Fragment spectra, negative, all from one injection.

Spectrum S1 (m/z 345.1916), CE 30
(57.0345, 21) <C3H5O->;(59.0138, 100) <C2H3O2->;(63.8888, 15);(87.0086, 22) <C3H3O3->;(113.0605, 25) <C6H9O2->;(180.0619, 17);(233.7468, 16)
Result: Ion formula C17H29O7-; adduct and structure open. (p = 0.98). Retention 7.6 min.

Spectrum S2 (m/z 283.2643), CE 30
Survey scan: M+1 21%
(57.0344, 1) <C3H5O->;(83.0500, 1) <C5H7O->;(99.0451, 1) <C5H7O2->;(239.1660, 1);(239.2016, 1) <C15H27O2- (loss of C3H8)>;(283.2642, 100) <C18H35O2- (precursor)>
Result: Ion formula C18H35O2-; adduct and structure open. Class: Fatty Acyls. May be an in-source fragment. (p = 1.00). Retention 7.6 min.

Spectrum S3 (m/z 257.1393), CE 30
(57.0345, 36) <C3H5O->;(59.0137, 30) <C2H3O2->;(70.0484, 19);(87.0091, 30) <C3H3O3->;(153.0920, 47) <C9H13O2->;(213.1142, 26);(257.1402, 100) <C13H21O5- (precursor)>
Result: Ion formula C13H21O5-; adduct and structure open. (p = 1.00). Retention 7.6 min.

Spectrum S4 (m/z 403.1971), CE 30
(57.0346, 20) <C3H5O->;(59.0139, 100) <C2H3O2->;(87.0091, 16) <C3H3O3->;(97.0662, 17) <C6H9O->;(113.0607, 21) <C6H9O2->
Result: Ion formula C19H31O9-; adduct and structure open. (p = 0.96). Retention 7.6 min.

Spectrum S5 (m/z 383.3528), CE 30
(59.0141, 15) <C2H3O2->;(106.1448, 8);(337.3470, 12) <C23H45O- (loss of CH2O2)>;(383.3539, 100) <C24H47O3- (precursor)>
Result: Ion formula C24H47O3-; adduct and structure open. (p = 0.93). Retention 7.6 min.

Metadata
Organism: Caenorhabditis elegans
Acquired on: Thermo Orbitrap ID-X Tribrid
Study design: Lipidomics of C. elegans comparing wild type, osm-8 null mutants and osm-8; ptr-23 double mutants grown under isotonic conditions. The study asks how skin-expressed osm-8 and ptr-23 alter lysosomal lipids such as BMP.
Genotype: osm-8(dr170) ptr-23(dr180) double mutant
Time: day 1 adult
Material: whole worms (day 1 adults)
Method: negative mode lipidomics, C18
Medium: NGM plates with OP50, 51 mM NaCl
Dataset: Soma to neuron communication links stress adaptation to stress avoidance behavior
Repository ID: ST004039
